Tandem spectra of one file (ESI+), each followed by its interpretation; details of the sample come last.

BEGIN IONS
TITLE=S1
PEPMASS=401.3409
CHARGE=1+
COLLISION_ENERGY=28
57.070 121 C4H9+
69.070 153 C5H9+
71.086 121 C5H11+
81.070 163 C6H9+
83.086 193 C6H11+
93.070 57 C7H9+
95.086 292 C7H11+
97.065 68 C6H9O+
97.101 116 C7H13+
107.086 100 C8H11+
109.101 146 C8H13+
111.117 80 C8H15+
119.085 84 C9H11+
121.101 89 C9H13+
123.080 96 C8H11O+
123.117 72 C9H15+
133.101 98 C10H13+
135.117 82 C10H15+
145.101 82 C11H13+
147.117 95 C11H15+
149.096 73 C10H13O+
157.101 77 C12H13+
159.117 103 C12H15+
171.116 73 C13H15+
175.112 149 C12H15O+
185.132 58 C14H17+
199.148 60 C15H19+
217.158 64 C15H21O+
229.158 68 C16H21O+
257.190 63 C18H25O+
271.205 58 C19H27O+
329.283 80 C23H37O+ (C4H8O lost)
365.320 122 C27H41+ (2 H2O lost)
383.330 487 C27H43O+ (H2O lost)
384.333 135
401.340 999 C27H45O2+ precursor
END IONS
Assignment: The ion is C27H45O2+. Class: Steroids and steroid derivatives. (p = 1.00).

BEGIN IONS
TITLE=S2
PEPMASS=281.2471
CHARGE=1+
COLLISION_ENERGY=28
55.055 203 C4H7+
57.070 512 C4H9+
67.055 517 C5H7+
69.070 835 C5H9+
71.086 596 C5H11+
81.070 999 C6H9+
82.073 139
83.086 787 C6H11+
85.101 209 C6H13+
93.070 230 C7H9+
95.086 948 C7H11+
96.089 173
97.101 717 C7H13+
107.086 156 C8H11+
109.101 510 C8H13+
111.117 320 C8H15+
119.085 238 C9H11+
121.101 195 C9H13+
123.117 356 C9H15+
125.132 121 C9H17+
133.101 239 C10H13+
135.117 173 C10H15+
137.096 109 C9H13O+
137.132 148 C10H17+
141.127 127 C9H17O+
147.117 215 C11H15+
149.132 160 C11H17+
151.111 122 C10H15O+
155.143 216 C10H19O+
161.132 170
165.128 133 C11H17O+
175.148 126
179.143 110 C12H19O+
245.226 374 C18H29+ (2 H2O lost)
263.236 271 C18H31O+ (H2O lost)
281.246 258 C18H33O2+ precursor
END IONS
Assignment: The ion is C18H33O2+. Class: Fatty Acyls. (p = 1.00).

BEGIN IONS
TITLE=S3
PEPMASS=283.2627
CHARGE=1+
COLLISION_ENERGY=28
57.070 464 C4H9+
69.070 714 C5H9+
71.086 409 C5H11+
81.070 563 C6H9+
83.086 702 C6H11+
95.086 580 C7H11+
97.101 550 C7H13+
121.101 601 C9H13+
135.116 617 C10H15+
149.132 483 C11H17+
233.226 999 C17H29+ (CH6O2 lost)
251.236 725 C17H31O+ (CH4O lost)
END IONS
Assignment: The ion is C18H35O2+. (p = 1.00).

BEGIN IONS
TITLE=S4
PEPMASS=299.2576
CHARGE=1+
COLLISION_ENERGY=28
57.070 505 C4H9+
71.086 481 C5H11+
81.070 431 C6H9+
83.086 405 C6H11+
95.086 470 C7H11+
299.257 999 C18H35O3+ precursor
END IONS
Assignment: The ion is C18H35O3+. (p = 1.00).

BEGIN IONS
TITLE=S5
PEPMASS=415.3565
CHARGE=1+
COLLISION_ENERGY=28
57.070 152 C4H9+
69.070 270 C5H9+
71.086 159 C5H11+
81.070 243 C6H9+
83.086 168 C6H11+
95.086 284 C7H11+
107.086 182 C8H11+
109.101 243 C8H13+
121.101 164 C9H13+
123.117 141 C9H15+
151.075 999 C9H11O2+
161.133 149 C12H17+
165.091 167 C10H13O2+
177.091 370 C11H13O2+
191.106 459 C12H15O2+
205.122 365 C13H17O2+
255.211 184 C19H27+
271.205 289 C19H27O+
397.347 269 C28H45O+ (H2O lost)
415.356 952 C28H47O2+ precursor
END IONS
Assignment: The ion is C28H47O2+. Class: Prenol lipids. (p = 0.97).

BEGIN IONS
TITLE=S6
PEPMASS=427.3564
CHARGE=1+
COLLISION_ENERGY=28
55.055 56 C4H7+
57.070 49 C4H9+
69.070 176 C5H9+
71.086 43 C5H11+
81.070 93 C6H9+
83.086 417 C6H11+
95.086 37 C7H11+
97.101 73 C7H13+
107.086 35 C8H11+
109.101 31 C8H13+
165.091 89 C10H13O2+
409.345 44 C29H45O+ (H2O lost)
427.356 999 C29H47O2+ precursor
END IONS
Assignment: The ion is C29H47O2+. Class: Steroids and steroid derivatives. (p = 1.00).

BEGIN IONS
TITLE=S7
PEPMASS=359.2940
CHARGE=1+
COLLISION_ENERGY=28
81.070 250 C6H9+
95.086 296 C7H11+
109.101 192 C8H13+
121.101 239 C9H13+
135.117 370 C10H15+
149.132 314 C11H17+
359.293 999 C24H39O2+ precursor
END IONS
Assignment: The ion is C24H39O2+. Class: Prenol lipids. (p = 1.00).

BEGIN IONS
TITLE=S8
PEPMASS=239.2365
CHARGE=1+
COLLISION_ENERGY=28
57.070 999 C4H9+
67.055 361 C5H7+
69.070 339 C5H9+
71.086 745 C5H11+
81.070 516 C6H9+
83.086 405 C6H11+
85.101 430 C6H13+
95.086 928 C7H11+
97.101 248 C7H13+
109.101 405 C8H13+
END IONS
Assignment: The ion is C16H31O+. Class: Fatty Acyls. (p = 1.00).

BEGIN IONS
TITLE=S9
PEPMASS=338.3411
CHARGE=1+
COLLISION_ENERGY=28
57.070 292 C4H9+
67.055 158 C5H7+
69.070 514 C5H9+
71.086 237 C5H11+
81.070 320 C6H9+
83.086 561 C6H11+
85.101 145 C6H13+
95.086 409 C7H11+
97.065 129 C6H9O+
97.101 510 C7H13+
100.076 160 C5H10NO+
107.085 167 C8H11+
109.101 253 C8H13+
111.080 153 C7H11O+
111.117 259 C8H15+
114.091 206 C6H12NO+
121.101 246 C9H13+
123.117 152 C9H15+
128.107 137 C7H14NO+
135.116 246 C10H15+
149.132 202 C11H17+
303.303 152
321.315 239 C22H41O+ (NH3 lost)
338.341 999 C22H44NO+ precursor
END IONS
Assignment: Lipid FA 22:1 amide (C22H43NO, [M+H]+), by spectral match. The chain is known only by its carbons and double bonds. (fatty acid amide). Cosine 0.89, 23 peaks.

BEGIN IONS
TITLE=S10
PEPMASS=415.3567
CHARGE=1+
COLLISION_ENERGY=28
57.070 211 C4H9+
69.070 338 C5H9+
71.086 209 C5H11+
81.070 302 C6H9+
83.086 204 C6H11+
95.086 383 C7H11+
109.101 285 C8H13+
133.101 196 C10H13+
151.075 250 C9H11O2+
255.210 363 C19H27+
273.220 237
397.346 428 C28H45O+ (H2O lost)
415.358 999 C28H47O2+ precursor
END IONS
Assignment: The ion is C28H47O2+. (p = 0.99).

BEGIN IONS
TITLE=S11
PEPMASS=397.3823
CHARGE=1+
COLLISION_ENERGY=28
81.070 224 C6H9+
95.086 295 C7H11+
147.117 217 C11H15+
161.132 238 C12H17+
397.382 999 C29H49+ precursor
END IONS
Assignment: The ion is C29H49+. Class: Steroids and steroid derivatives. (p = 0.94).

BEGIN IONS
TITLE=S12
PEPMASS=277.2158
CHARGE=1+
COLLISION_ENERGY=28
55.055 60 C4H7+
67.055 622 C5H7+
69.070 128 C5H9+
79.054 313 C6H7+
81.070 765 C6H9+
83.086 98 C6H11+
91.054 78 C7H7+
93.070 565 C7H9+
95.086 768 C7H11+
97.101 64 C7H13+
105.070 95 C8H9+
107.086 430 C8H11+
109.101 348 C8H13+
119.085 100 C9H11+
121.101 512 C9H13+
122.104 49
123.117 213 C9H15+
124.922 63
131.085 65 C10H11+
133.101 116 C10H13+
135.117 533 C10H15+
136.120 58
137.132 135 C10H17+
147.116 95 C11H15+
149.132 259 C11H17+
151.148 44 C11H19+
159.117 76 C12H15+
161.132 64 C12H17+
163.148 84 C12H19+
173.132 82 C13H17+
195.138 60 C12H19O2+ (C6H10 lost)
209.153 56 C13H21O2+ (C5H8 lost)
221.153 44 C14H21O2+ (C4H8 lost)
235.169 48 C15H23O2+ (C3H6 lost)
259.205 51 C18H27O+ (H2O lost)
277.215 999 C18H29O2+ precursor
END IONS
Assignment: The ion is C18H29O2+. Class: Fatty Acyls. (p = 1.00).

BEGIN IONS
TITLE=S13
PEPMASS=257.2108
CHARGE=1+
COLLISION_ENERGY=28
57.034 180 C3H5O+
57.070 401 C4H9+
71.086 321 C5H11+
81.070 115 C6H9+
83.086 105 C6H11+
85.101 176 C6H13+
95.086 273 C7H11+
109.101 214 C8H13+
129.054 85 C6H9O3+
183.174 105 C12H23O+ (C3H6O2 lost)
201.184 117 C12H25O2+ (C3H4O lost)
257.210 999 C15H29O3+ precursor
END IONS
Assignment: The ion is C15H29O3+. Class: Glycerolipids. (p = 1.00).

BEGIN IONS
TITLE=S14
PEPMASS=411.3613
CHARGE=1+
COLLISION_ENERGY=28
57.070 229 C4H9+
69.070 241 C5H9+
71.086 201 C5H11+
81.070 291 C6H9+
83.086 153 C6H11+
85.101 121 C6H13+
93.070 77 C7H9+
95.086 335 C7H11+
97.101 95 C7H13+
107.086 136 C8H11+
109.101 196 C8H13+
119.085 101 C9H11+
121.101 149 C9H13+
123.117 106 C9H15+
133.101 140 C10H13+
135.117 163 C10H15+
146.060 160
147.117 107 C11H15+
149.133 91 C11H17+
159.117 82 C12H15+
163.148 88 C12H19+
175.148 100 C13H19+
203.179 97 C15H23+
393.354 102
411.361 877 C29H47O+ precursor
411.364 999 C29H47O+ precursor
END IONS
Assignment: The ion is C29H47O+. Class: Steroids and steroid derivatives. (p = 1.00).
Candidates for C29H46O [M+H]+, with the chance of each: Stigmasta-3,5-dien-7-one, CCC(CCC(C)C1CCC2C3C(=O)C=C4C=CCCC4(C)C3CCC12C)C(C)C: 14% | CCC(CCC(C)C1CCC2C3CC(=O)C4=CC=CCC4(C)C3CCC12C)C(C)C: 4% | Stigmasta-4,6-dien-3-one, CCC(CCC(C)C1CCC2C3C=CC4=CC(=O)CCC4(C)C3CCC12C)C(C)C: 3% | not listed: 79%

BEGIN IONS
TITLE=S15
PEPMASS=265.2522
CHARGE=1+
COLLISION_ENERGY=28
55.055 50 C4H7+
57.070 176 C4H9+
67.055 277 C5H7+
69.070 582 C5H9+
71.086 149 C5H11+
79.054 91 C6H7+
81.070 503 C6H9+
83.086 511 C6H11+
85.065 48 C5H9O+
85.101 95 C6H13+
93.070 220 C7H9+
95.086 569 C7H11+
97.065 149 C6H9O+
97.101 483 C7H13+
107.085 213 C8H11+
109.101 357 C8H13+
111.080 111 C7H11O+
111.117 205 C8H15+
112.896 70
121.101 471 C9H13+
123.117 172 C9H15+
125.096 67 C8H13O+
125.132 44 C9H17+
135.117 468 C10H15+
136.120 46
137.132 100 C10H17+
139.111 48 C9H15O+
149.132 281 C11H17+
151.148 70 C11H19+
163.148 165 C12H19+
165.163 67 C12H21+
177.163 96 C13H21+ (C5H12O lost)
191.179 72 C14H23+ (C4H10O lost)
247.241 544 C18H31+ (H2O lost)
248.245 100
265.252 999 C18H33O+ precursor
END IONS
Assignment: The ion is C18H33O+. Class: Fatty Acyls. (p = 1.00).

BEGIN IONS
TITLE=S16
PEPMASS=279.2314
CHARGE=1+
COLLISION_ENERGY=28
57.070 126 C4H9+
67.055 694 C5H7+
69.070 132 C5H9+
71.086 155 C5H11+
79.054 49 C6H7+
81.070 999 C6H9+
82.073 58
83.086 111 C6H11+
85.101 37
93.070 95 C7H9+
95.086 974 C7H11+
96.089 63
97.101 93 C7H13+
107.086 97 C8H11+
109.101 433 C8H13+
113.096 50 C7H13O+
121.101 110 C9H13+
123.117 280 C9H15+
131.085 61 C10H11+
133.101 67 C10H13+
135.117 88 C10H15+
137.132 192 C10H17+
141.127 93 C9H17O+
147.117 66 C11H15+
149.023 60
149.132 65 C11H17+
151.148 77 C11H19+
159.117 56
173.132 121
209.153 63 C13H21O2+ (C5H10 lost)
261.221 56 C18H29O+ (H2O lost)
279.231 478 C18H31O2+ precursor
END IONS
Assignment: The ion is C18H31O2+. (p = 1.00).

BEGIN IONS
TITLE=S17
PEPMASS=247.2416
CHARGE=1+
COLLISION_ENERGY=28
55.055 24 C4H7+
57.070 39 C4H9+
67.055 157 C5H7+
69.070 94 C5H9+
71.086 32 C5H11+
79.054 112 C6H7+
81.070 261 C6H9+
83.086 81 C6H11+
93.070 228 C7H9+
95.086 291 C7H11+
96.089 27
97.101 57 C7H13+
107.086 279 C8H11+
109.101 186 C8H13+
121.101 471 C9H13+
122.104 45
123.117 80 C9H15+
135.117 479 C10H15+
136.120 50
137.132 48 C10H17+
149.132 300 C11H17+ (C7H14 lost)
150.136 33
151.148 35 C11H19+ (C7H12 lost)
163.148 169 C12H19+ (C6H12 lost)
165.164 39 C12H21+ (C6H10 lost)
177.163 114 C13H21+ (C5H10 lost)
191.179 74 C14H23+ (C4H8 lost)
205.195 36 C15H25+ (C3H6 lost)
247.241 999 C18H31+ precursor
END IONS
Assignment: The ion is C18H31+. (p = 1.00) May be an in-source fragment of S15.

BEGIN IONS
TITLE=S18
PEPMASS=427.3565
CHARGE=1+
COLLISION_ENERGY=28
57.070 74 C4H9+
69.070 192 C5H9+
71.086 64 C5H11+
81.070 205 C6H9+
83.086 118 C6H11+
93.070 65 C7H9+
95.086 259 C7H11+
97.101 83 C7H13+
107.085 128 C8H11+
109.101 224 C8H13+
111.117 69 C8H15+
119.085 66 C9H11+
121.101 144 C9H13+
123.117 147 C9H15+
133.101 98 C10H13+
135.117 142 C10H15+
137.132 97 C10H17+
147.117 76 C11H15+
149.132 103 C11H17+
161.132 118 C12H17+
163.148 81 C12H19+
165.091 259 C10H13O2+
175.148 62 C13H19+
177.164 61 C13H21+
391.334 69
409.345 199
410.349 71
427.357 999 C29H47O2+ precursor
END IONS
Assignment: Best ion formula, uncertain: C29H47O2+. (p = 0.72).
